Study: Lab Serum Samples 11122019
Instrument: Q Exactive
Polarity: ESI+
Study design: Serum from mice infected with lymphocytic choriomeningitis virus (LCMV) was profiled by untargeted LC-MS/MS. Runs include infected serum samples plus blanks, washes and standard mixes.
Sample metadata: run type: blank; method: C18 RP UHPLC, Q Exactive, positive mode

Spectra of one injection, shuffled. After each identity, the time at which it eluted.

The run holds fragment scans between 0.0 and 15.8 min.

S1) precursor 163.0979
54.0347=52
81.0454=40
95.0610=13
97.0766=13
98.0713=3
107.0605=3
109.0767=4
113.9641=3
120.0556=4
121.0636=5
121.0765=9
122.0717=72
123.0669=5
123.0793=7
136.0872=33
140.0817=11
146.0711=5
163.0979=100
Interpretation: Ion formula C8H11N4+; adduct and structure open. Confidence 1.00. Elutes at 3.9 min.
Assigned peaks: 163.0979: precursor; 146.0711: C8H8N3+ (loss of NH3); 136.0872: C7H10N3+ (loss of HCN); 123.0669: C5H7N4+ (loss of C3H4); 122.0717: C6H8N3+ (loss of C2H3N); 121.0765: C7H9N2+ (loss of CH2N2); 120.0556: C6H6N3+ (loss of C2H5N); 109.0767: C6H9N2+ (loss of C2H2N2); 107.0605: C6H7N2+ (loss of C2H4N2); 98.0713: C4H8N3+ (loss of C4H3N); 97.0766: C5H9N2+ (loss of C3H2N2); 95.0610: C5H7N2+ (loss of C3H4N2); 81.0454: C4H5N2+ (loss of C4H6N2); 54.0347: C3H4N+ (loss of C5H7N3)

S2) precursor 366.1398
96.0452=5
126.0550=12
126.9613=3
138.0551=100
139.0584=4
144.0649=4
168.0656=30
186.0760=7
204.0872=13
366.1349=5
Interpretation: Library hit: Gal.beta.1-4GlcNAc; C14H25NO11; [M+H-H2O]+; CC(=O)NC1C(O)OC(CO)C(OC2OC(CO)C(O)C(O)C2O)C1O. A positional isomer or stereoisomer could give the same spectrum. Elutes at 2.1 min.
Assigned peaks: 204.0872: C8H14NO5+ (loss of C6H10O5); 186.0760: C8H12NO4+ (loss of C6H12O6); 168.0656: C8H10NO3+ (loss of C6H14O7); 138.0551: C7H8NO2+; 126.0550: C6H8NO2+

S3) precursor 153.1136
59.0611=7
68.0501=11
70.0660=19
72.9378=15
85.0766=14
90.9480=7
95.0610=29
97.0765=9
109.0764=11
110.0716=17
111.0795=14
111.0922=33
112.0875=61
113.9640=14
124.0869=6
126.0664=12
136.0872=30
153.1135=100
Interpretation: Ion formula C7H13N4+; adduct and structure open. Confidence 0.99. Elutes at 3.2 min.
Assigned peaks: 153.1135: precursor; 136.0872: C7H10N3+ (loss of NH3); 124.0869: C6H10N3+ (loss of CH3N); 112.0875: C5H10N3+ (loss of C2H3N); 111.0922: C6H11N2+ (loss of CH2N2); 110.0716: C5H8N3+ (loss of C2H5N); 109.0764: C6H9N2+ (loss of CH4N2); 97.0765: C5H9N2+ (loss of C2H4N2); 95.0610: C5H7N2+ (loss of C2H6N2); 85.0766: C4H9N2+ (loss of C3H4N2); 70.0660: C4H8N+ (loss of C3H5N3); 68.0501: C4H6N+ (loss of C3H7N3); 59.0611: C2H7N2+ (loss of C5H6N2)

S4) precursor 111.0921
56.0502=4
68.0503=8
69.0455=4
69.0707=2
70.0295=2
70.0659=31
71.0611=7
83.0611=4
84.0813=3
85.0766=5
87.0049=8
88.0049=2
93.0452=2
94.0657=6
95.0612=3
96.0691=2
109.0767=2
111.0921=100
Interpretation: Ion formula C6H11N2+; adduct and structure open. Confidence 1.00. Elutes at 2.8 min.
Assigned peaks: 111.0921: precursor; 95.0612: C5H7N2+ (loss of CH4); 94.0657: C6H8N+ (loss of NH3); 85.0766: C4H9N2+ (loss of C2H2); 84.0813: C5H10N+ (loss of HCN); 83.0611: C4H7N2+ (loss of C2H4); 71.0611: C3H7N2+ (loss of C3H4); 70.0659: C4H8N+ (loss of C2H3N); 69.0707: C5H9+ (loss of CH2N2); 69.0455: C3H5N2+ (loss of C3H6); 68.0503: C4H6N+ (loss of C2H5N); 56.0502: C3H6N+ (loss of C3H5N)

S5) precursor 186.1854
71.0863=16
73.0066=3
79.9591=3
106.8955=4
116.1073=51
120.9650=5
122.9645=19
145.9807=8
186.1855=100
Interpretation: C11H24NO+; most likely C11H23NO as [M+H]+. No structure assigned. Confidence 0.99. Elutes at 2.5 min.
Ranked candidates for C11H23NO [M+H]+: 15% CCC(C)CNC(=O)C(C)C(C)C (in silico); 6% 3-methyl-N-(2-methylbutyl)pentanamide, CCC(C)CNC(=O)CC(C)CC; 3% 2,3-dimethyl-N-(3-methylbutyl)butanamide, CC(C)CCNC(=O)C(C)C(C)C; 3% N-[(2S)-2-methylbutyl]hexanamide, CCCCCC(=O)NCC(C)CC; 73% not listed
Assigned peaks: 186.1855: precursor; 116.1073: C6H14NO+ (loss of C5H10); 71.0863: C5H11+ (loss of C6H13NO)

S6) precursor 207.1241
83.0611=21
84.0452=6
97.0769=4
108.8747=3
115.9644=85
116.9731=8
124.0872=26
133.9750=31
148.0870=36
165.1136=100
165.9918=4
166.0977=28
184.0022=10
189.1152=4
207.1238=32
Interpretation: Ion formula C10H15N4O+; adduct and structure open. Confidence 0.95. Elutes at 3.1 min.
Assigned peaks: 207.1238: precursor; 166.0977: C8H12N3O+ (loss of C2H3N); 165.1136: C8H13N4+ (loss of C2H2O); 148.0870: C8H10N3+ (loss of C2H5NO); 124.0872: C6H10N3+ (loss of C4H5NO); 84.0452: C4H6NO+ (loss of C6H9N3); 83.0611: C4H7N2+ (loss of C6H8N2O)

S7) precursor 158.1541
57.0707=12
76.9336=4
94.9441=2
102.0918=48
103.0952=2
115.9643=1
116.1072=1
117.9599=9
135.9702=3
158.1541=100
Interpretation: C9H20NO+; most likely C9H19NO as [M+H]+. No structure assigned. Confidence 0.91. Elutes at 2.3 min.
Assigned peaks: 158.1541: precursor; 102.0918: C5H12NO+ (loss of C4H8); 57.0707: C4H9+ (loss of C5H11NO)

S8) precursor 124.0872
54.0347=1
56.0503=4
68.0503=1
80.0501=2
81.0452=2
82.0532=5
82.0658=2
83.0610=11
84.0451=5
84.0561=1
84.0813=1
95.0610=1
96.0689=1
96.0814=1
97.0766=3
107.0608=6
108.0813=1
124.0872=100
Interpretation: Ion formula C6H10N3+; adduct and structure open. Confidence 1.00. Elutes at 4.3 min.
Assigned peaks: 124.0872: precursor; 107.0608: C6H7N2+ (loss of NH3); 97.0766: C5H9N2+ (loss of HCN); 95.0610: C5H7N2+ (loss of CH3N); 84.0813: C5H10N+ (loss of CN2); 84.0561: C3H6N3+ (loss of C3H4); 83.0610: C4H7N2+ (loss of C2H3N); 82.0658: C5H8N+ (loss of CH2N2); 81.0452: C4H5N2+ (loss of C2H5N); 80.0501: C5H6N+ (loss of CH4N2); 68.0503: C4H6N+ (loss of C2H4N2); 56.0503: C3H6N+ (loss of C3H4N2); 54.0347: C3H4N+ (loss of C3H6N2)

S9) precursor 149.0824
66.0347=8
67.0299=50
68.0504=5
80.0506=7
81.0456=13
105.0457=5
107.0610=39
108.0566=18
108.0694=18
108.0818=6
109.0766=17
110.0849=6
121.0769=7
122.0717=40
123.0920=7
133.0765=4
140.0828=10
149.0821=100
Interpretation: Ion formula C7H9N4+; adduct and structure open. Confidence 1.00. Elutes at 3.4 min.
Assigned peaks: 149.0821: precursor; 122.0717: C6H8N3+ (loss of HCN); 109.0766: C6H9N2+ (loss of CN2); 108.0694: C6H8N2+•; 108.0566: C5H6N3+ (loss of C2H3N); 107.0610: C6H7N2+ (loss of CH2N2); 105.0457: C6H5N2+ (loss of CH4N2); 81.0456: C4H5N2+ (loss of C3H4N2); 80.0506: C5H6N+ (loss of C2H3N3); 68.0504: C4H6N+ (loss of C3H3N3); 67.0299: C3H3N2+ (loss of C4H6N2); 66.0347: C4H4N+ (loss of C3H5N3)

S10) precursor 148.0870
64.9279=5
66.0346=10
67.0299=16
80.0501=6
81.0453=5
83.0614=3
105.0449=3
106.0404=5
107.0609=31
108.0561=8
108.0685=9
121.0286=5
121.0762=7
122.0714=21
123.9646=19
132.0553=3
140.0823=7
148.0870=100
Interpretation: Ion formula C8H10N3+; adduct and structure open. Confidence 0.93. Elutes at 2.8 min.
Assigned peaks: 148.0870: precursor; 132.0553: C7H6N3+ (loss of CH4); 122.0714: C6H8N3+ (loss of C2H2); 121.0762: C7H9N2+ (loss of HCN); 108.0685: C6H8N2+•; 108.0561: C5H6N3+ (loss of C3H4); 107.0609: C6H7N2+ (loss of C2H3N); 106.0404: C5H4N3+ (loss of C3H6); 105.0449: C6H5N2+ (loss of C2H5N); 83.0614: C4H7N2+ (loss of C4H3N); 81.0453: C4H5N2+ (loss of C4H5N); 80.0501: C5H6N+ (loss of C3H4N2); 67.0299: C3H3N2+ (loss of C5H7N); 66.0346: C4H4N+ (loss of C4H6N2)

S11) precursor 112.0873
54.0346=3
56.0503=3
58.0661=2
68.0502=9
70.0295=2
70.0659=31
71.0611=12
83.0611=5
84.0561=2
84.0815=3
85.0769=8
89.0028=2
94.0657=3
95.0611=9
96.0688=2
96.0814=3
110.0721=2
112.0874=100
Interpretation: Ion formula C5H10N3+; adduct and structure open. Confidence 1.00. Elutes at 2.8 min.
Assigned peaks: 112.0874: precursor; 95.0611: C5H7N2+ (loss of NH3); 85.0769: C4H9N2+ (loss of HCN); 84.0561: C3H6N3+ (loss of C2H4); 83.0611: C4H7N2+ (loss of CH3N); 71.0611: C3H7N2+ (loss of C2H3N); 70.0659: C4H8N+ (loss of CH2N2); 68.0502: C4H6N+ (loss of CH4N2); 58.0661: C3H8N+ (loss of C2H2N2); 56.0503: C3H6N+ (loss of C2H4N2); 54.0346: C3H4N+ (loss of C2H6N2)

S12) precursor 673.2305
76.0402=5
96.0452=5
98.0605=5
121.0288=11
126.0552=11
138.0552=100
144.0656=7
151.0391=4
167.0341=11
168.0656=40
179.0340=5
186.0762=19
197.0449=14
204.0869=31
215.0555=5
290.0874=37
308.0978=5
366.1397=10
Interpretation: Ion formula C25H41N2O19+; adduct and structure open. Likely class: Organooxygen compounds. Confidence 1.00. Elutes at 2.1 min.
Ranked candidates for C25H42N2O20 [M+H-H2O]+: 9% beta-Neup5Gc-(2->6)-Galp-(1->4)-GlcpNAc, CC(=O)NC1C(O)OC(CO)C(OC2OC(COC3(C(=O)O)CC(O)C(NC(=O)CO)C(C(O)C(O)CO)O3)C(O)C(O)C2O)C1O; 4% alpha-Neup5Gc-(2->3)-Galp-(1->4)-GlcNAcp, CC(=O)NC1C(O)OC(CO)C(OC2OC(CO)C(O)C(OC3(C(=O)O)CC(O)C(NC(=O)CO)C(C(O)C(O)CO)O3)C2O)C1O; 87% not listed
Assigned peaks: 290.0874: C11H16NO8+; 215.0555: C9H11O6+; 204.0869: C8H14NO5+; 197.0449: C9H9O5+; 186.0762: C8H12NO4+; 179.0340: C9H7O4+; 168.0656: C8H10NO3+; 167.0341: C8H7O4+; 151.0391: C8H7O3+; 144.0656: C6H10NO3+; 138.0552: C7H8NO2+; 126.0552: C6H8NO2+; 121.0288: C7H5O2+; 98.0605: C5H8NO+; 96.0452: C5H6NO+; 76.0402: C2H6NO2+

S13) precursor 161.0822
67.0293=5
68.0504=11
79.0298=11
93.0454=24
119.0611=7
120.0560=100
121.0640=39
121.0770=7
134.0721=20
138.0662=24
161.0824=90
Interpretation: Ion formula C8H9N4+; adduct and structure open. Confidence 1.00. Elutes at 2.9 min.
Assigned peaks: 161.0824: precursor; 134.0721: C7H8N3+ (loss of HCN); 121.0770: C7H9N2+ (loss of CN2); 121.0640: C6H7N3+•; 120.0560: C6H6N3+ (loss of C2H3N); 119.0611: C7H7N2+ (loss of CH2N2); 93.0454: C5H5N2+ (loss of C3H4N2); 79.0298: C4H3N2+ (loss of C4H6N2); 68.0504: C4H6N+ (loss of C4H3N3); 67.0293: C3H3N2+ (loss of C5H6N2)

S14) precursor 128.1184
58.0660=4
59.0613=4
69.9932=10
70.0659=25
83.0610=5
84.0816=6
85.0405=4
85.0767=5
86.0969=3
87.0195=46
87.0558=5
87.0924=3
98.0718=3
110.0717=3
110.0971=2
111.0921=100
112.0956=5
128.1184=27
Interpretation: Ion formula C6H14N3+; adduct and structure open. Confidence 1.00. Elutes at 2.9 min.
Ranked candidates for C6H13N3 [M+H]+: 6% (2-methyl-1,4,5,6-tetrahydropyrimidin-6-yl)methanamine, CC1=NCCC(CN)N1; 6% 3-(3-aminopropylamino)propanenitrile, N#CCCNCCCN; 88% not listed
Assigned peaks: 128.1184: precursor; 111.0921: C6H11N2+ (loss of NH3); 85.0767: C4H9N2+ (loss of C2H5N); 84.0816: C5H10N+ (loss of CH4N2); 83.0610: C4H7N2+ (loss of C2H7N); 70.0659: C4H8N+ (loss of C2H6N2); 58.0660: C3H8N+ (loss of C3H6N2)

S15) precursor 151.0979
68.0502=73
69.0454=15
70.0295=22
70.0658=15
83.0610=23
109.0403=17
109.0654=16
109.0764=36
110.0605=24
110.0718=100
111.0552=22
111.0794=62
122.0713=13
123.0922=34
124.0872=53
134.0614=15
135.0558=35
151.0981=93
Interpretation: Ion formula C7H11N4+; adduct and structure open. Confidence 1.00. Elutes at 2.7 min.
Assigned peaks: 151.0981: precursor; 124.0872: C6H10N3+ (loss of HCN); 122.0713: C6H8N3+ (loss of CH3N); 110.0718: C5H8N3+ (loss of C2H3N); 109.0764: C6H9N2+ (loss of CH2N2); 83.0610: C4H7N2+ (loss of C3H4N2); 70.0658: C4H8N+ (loss of C3H3N3); 69.0454: C3H5N2+ (loss of C4H6N2); 68.0502: C4H6N+ (loss of C3H5N3)

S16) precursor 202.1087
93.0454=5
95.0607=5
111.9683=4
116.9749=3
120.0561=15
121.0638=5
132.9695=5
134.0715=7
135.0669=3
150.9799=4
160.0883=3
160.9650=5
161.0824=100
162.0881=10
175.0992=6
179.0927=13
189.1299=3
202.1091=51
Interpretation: Ion formula C10H12N5+; adduct and structure open. Confidence 0.99. Elutes at 3.3 min.
Assigned peaks: 202.1091: precursor; 175.0992: C9H11N4+ (loss of HCN); 161.0824: C8H9N4+ (loss of C2H3N); 134.0715: C7H8N3+ (loss of C3H4N2); 120.0561: C6H6N3+ (loss of C4H6N2); 95.0607: C5H7N2+ (loss of C5H5N3); 93.0454: C5H5N2+ (loss of C5H7N3)

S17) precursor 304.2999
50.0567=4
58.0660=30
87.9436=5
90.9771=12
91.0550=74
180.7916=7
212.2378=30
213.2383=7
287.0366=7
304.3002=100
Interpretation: [M]+ of C21H38N: Benzododecinium, CCCCCCCCCCCC[N+](C)(C)Cc1ccccc1, or an isomer much like it. Likely class: Benzene and substituted derivatives. Confidence 0.93. Elutes at 2.5 min.
Ranked candidates for C21H38N [M]+: 47% Benzododecinium, CCCCCCCCCCCC[N+](C)(C)Cc1ccccc1; 53% not listed
Assigned peaks: 304.3002: precursor; 212.2378: C14H30N+ (loss of C7H8); 91.0550: C7H7+; 58.0660: C3H8N+

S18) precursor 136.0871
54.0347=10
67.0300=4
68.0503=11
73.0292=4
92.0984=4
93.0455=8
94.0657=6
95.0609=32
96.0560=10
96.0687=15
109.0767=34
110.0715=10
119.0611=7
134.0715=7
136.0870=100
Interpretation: Ion formula C7H10N3+; adduct and structure open. Confidence 1.00. Elutes at 2.7 min.
Assigned peaks: 136.0870: precursor; 119.0611: C7H7N2+ (loss of NH3); 110.0715: C5H8N3+ (loss of C2H2); 109.0767: C6H9N2+ (loss of HCN); 96.0560: C4H6N3+ (loss of C3H4); 95.0609: C5H7N2+ (loss of C2H3N); 94.0657: C6H8N+ (loss of CH2N2); 93.0455: C5H5N2+ (loss of C2H5N); 68.0503: C4H6N+ (loss of C3H4N2); 67.0300: C3H3N2+ (loss of C4H7N); 54.0347: C3H4N+ (loss of C4H6N2)
